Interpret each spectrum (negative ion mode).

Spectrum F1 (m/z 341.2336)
# DOMINANT, > 20 %
84.0217, 171.1028 [C9H15O3-], 341.2341 [C19H33O5- (precursor)]
# INTERMEDIATE, 5–20 %
97.0293 [C5H5O2-], 99.0451 [C5H7O2-], 137.0975 [C9H13O-]
# MINOR, ≤ 5 %
92.1012, 119.0869 [C9H11-], 127.1126
What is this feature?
Likely formula C19H34O5 ([M-H]-, ion C19H33O5-). Collision energy 27.5.

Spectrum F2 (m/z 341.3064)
# DOMINANT, > 20 %
71.0503 [C4H7O-], 116.9287, 281.2855 [C19H37O-], 341.3066 [C21H41O3- (precursor)]
# INTERMEDIATE, 5–20 %
323.2971
# MINOR, ≤ 5 %
61.9885, 69.0350 [C4H5O-], 101.8559, 327.8482
Best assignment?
Composition C21H41O3-; not identified further. Collision energy 27.5.

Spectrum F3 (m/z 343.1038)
# DOMINANT, > 20 %
59.0139 [C2H3O2-], 71.0138 [C3H3O2-], 119.0502 [C8H7O-], 163.0403 [C9H7O3-]
# INTERMEDIATE, 5–20 %
89.0245 [C3H5O3-], 93.0344 [C6H5O-], 137.0244 [C7H5O3-], 151.0403 [C8H7O3-], 179.0351 [C9H7O4-], 283.0457 [C12H11O8-]
What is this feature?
Likely formula C15H20O9 ([M-H]-, ion C15H19O9-). Collision energy 27.5.

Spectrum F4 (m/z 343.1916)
# DOMINANT, > 20 %
343.1918 [C21H27O4- (precursor)]
# INTERMEDIATE, 5–20 %
123.0815 [C8H11O-]
# MINOR, ≤ 5 %
59.0139 [C2H3O2-], 121.0659 [C8H9O-], 241.1600 [C17H21O-], 267.1400 [C18H19O2-], 285.1511, 286.1581 [C18H22O3-•], 301.1818 [C19H25O3-], 313.1456 [C19H21O4-]
What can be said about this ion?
Composition C21H27O4-; not identified further. Collision energy 27.5.

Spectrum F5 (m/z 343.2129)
# DOMINANT, > 20 %
343.2133 [C18H31O6- (precursor)]
# INTERMEDIATE, 5–20 %
85.0297 [C4H5O2-], 141.0921 [C8H13O2-], 171.1028 [C9H15O3-], 181.1243 [C11H17O2-], 187.0977 [C9H15O4-]
# MINOR, ≤ 5 %
59.0139 [C2H3O2-], 97.0297 [C5H5O2-], 123.0820 [C8H11O-], 137.0973 [C9H13O-]
Best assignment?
Composition C18H31O6-; not identified further. Collision energy 27.5.

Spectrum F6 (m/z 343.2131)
# DOMINANT, > 20 %
125.0972 [C8H13O-], 173.1183 [C9H17O3-], 343.2131 [C18H31O6- (precursor)]
# INTERMEDIATE, 5–20 %
57.0345 [C3H5O-], 97.0658 [C6H9O-], 123.0817 [C8H11O-], 187.0977 [C9H15O4-], 281.2129 [C17H29O3-], 325.2027 [C18H29O5-]
# MINOR, ≤ 5 %
127.1127
Identity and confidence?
Likely formula C18H32O6 ([M-H]-, ion C18H31O6-). Collision energy 27.5.
Ranked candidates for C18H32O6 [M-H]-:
  O=C(O)CCCCCCCCOC(=O)CCCCCCCC(=O)O (in silico), p=19%
  not listed, p=81%

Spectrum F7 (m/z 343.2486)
# DOMINANT, > 20 %
139.1129 [C9H15O-], 171.1028 [C9H15O3-], 343.2497 [C19H35O5- (precursor)]
# INTERMEDIATE, 5–20 %
59.0138 [C2H3O2-], 121.1024 [C9H13-], 201.0263
# MINOR, ≤ 5 %
121.0295, 125.0974, 127.1133, 137.0977
What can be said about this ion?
Likely formula C19H36O5 ([M-H]-, ion C19H35O5-). Collision energy 27.5.
Ranked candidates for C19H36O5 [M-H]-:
  9,13-dihydroxy-10-methoxyoctadec-11-enoic acid, CCCCCC(O)C=CC(OC)C(O)CCCCCCCC(=O)O, p=30%
  9,12-dihydroxy-13-methoxyoctadec-10-enoic acid, CCCCCC(OC)C(O)C=CC(O)CCCCCCCC(=O)O, p=6%
  9,13-dihydroxy-12-methoxyoctadec-10-enoic acid, CCCCCC(O)C(C=CC(O)CCCCCCCC(=O)O)OC, p=5%
  not listed, p=59%

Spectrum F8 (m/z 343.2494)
# DOMINANT, > 20 %
171.1028 [C9H15O3-], 343.2495 [C19H35O5- (precursor)]
# INTERMEDIATE, 5–20 %
59.0138 [C2H3O2-], 121.1025 [C9H13-], 193.1232, 225.1501 [C13H21O3-], 289.1809
# MINOR, ≤ 5 %
99.0816 [C6H11O-], 121.0295 [C7H5O2-], 127.1128 [C8H15O-]
What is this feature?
Likely formula C19H36O5 ([M-H]-, ion C19H35O5-). Class: Fatty Acyls. Collision energy 27.5.
Ranked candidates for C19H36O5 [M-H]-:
  9,13-dihydroxy-10-methoxyoctadec-11-enoic acid, CCCCCC(O)C=CC(OC)C(O)CCCCCCCC(=O)O, p=30%
  9,12-dihydroxy-13-methoxyoctadec-10-enoic acid, CCCCCC(OC)C(O)C=CC(O)CCCCCCCC(=O)O, p=6%
  9,13-dihydroxy-12-methoxyoctadec-10-enoic acid, CCCCCC(O)C(C=CC(O)CCCCCCCC(=O)O)OC, p=5%
  not listed, p=59%

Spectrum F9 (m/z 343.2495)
# DOMINANT, > 20 %
225.1499 [C13H21O3-], 343.2496 [C19H35O5- (precursor)]
# INTERMEDIATE, 5–20 %
59.0139 [C2H3O2-], 99.0818 [C6H11O-], 171.1028 [C9H15O3-], 193.1237, 243.1602 [C13H23O4-]
# MINOR, ≤ 5 %
121.0296 [C7H5O2-], 121.1023 [C9H13-], 211.1346 [C12H19O3-]
Which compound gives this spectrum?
Likely formula C19H36O5 ([M-H]-, ion C19H35O5-). Class: Fatty Acyls. Collision energy 27.5.
Ranked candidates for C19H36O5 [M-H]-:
  9,13-dihydroxy-12-methoxyoctadec-10-enoic acid, CCCCCC(O)C(C=CC(O)CCCCCCCC(=O)O)OC, p=30%
  9,13-dihydroxy-10-methoxyoctadec-11-enoic acid, CCCCCC(O)C=CC(OC)C(O)CCCCCCCC(=O)O, p=5%
  12,13-dihydroxy-11-methoxy-9-octadecenoic acid, CCCCCC(O)C(O)C(C=CCCCCCCCC(=O)O)OC, p=4%
  not listed, p=61%

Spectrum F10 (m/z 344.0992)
# DOMINANT, > 20 %
59.0139 [C2H3O2-], 71.0138 [C3H3O2-], 89.0244 [C3H5O3-], 101.0245 [C4H5O3-], 120.0456 [C7H6NO-], 138.0561 [C7H8NO2-], 164.0354 [C8H6NO3-], 300.1095 [C13H18NO7-], 344.0992 [C14H18NO9- (precursor)]
# INTERMEDIATE, 5–20 %
61.9884
What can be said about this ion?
Composition C14H18NO9-; not identified further. Collision energy 27.5.

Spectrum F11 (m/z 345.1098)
# DOMINANT, > 20 %
132.0457 [C8H6NO-], 133.0534 [C8H7NO-•], 165.0432 [C8H7NO3-•], 257.1302 [C15H17N2O2-], 345.1099 [C17H17N2O6- (precursor)]
# INTERMEDIATE, 5–20 %
124.0769 [C7H10NO-], 214.1241 [C14H16NO-], 215.1193 [C13H15N2O-], 283.1099 [C16H15N2O3-], 301.1202 [C16H17N2O4-]
Best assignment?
Likely formula C17H18N2O6 ([M-H]-, ion C17H17N2O6-). Collision energy 27.5.

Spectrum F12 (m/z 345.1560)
# DOMINANT, > 20 %
59.0139 [C2H3O2-], 71.0138 [C3H3O2-], 89.0245 [C3H5O3-], 121.1024 [C9H13-], 165.0922 [C10H13O2-], 183.1028, 345.1560 [C16H25O8- (precursor)]
# INTERMEDIATE, 5–20 %
101.0244 [C4H5O3-], 119.0350 [C4H7O4-], 137.0974
Identity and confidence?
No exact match. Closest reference: 12:4+3O fatty acyl hexoside, O=C(O)CC1CCC(=O)C1CC=CCCOC1OC(CO)C(O)C(O)C1O ([M-H]- 387.1661), shifted by -42.0106 (-C2H2O). (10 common, 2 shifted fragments) Formula C16H26O8, [M-H]-. The link is tentative. Collision energy 27.5.

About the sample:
Organism listed for the study: Crataegus pinnatifida
MS platform: Q Exactive
Project: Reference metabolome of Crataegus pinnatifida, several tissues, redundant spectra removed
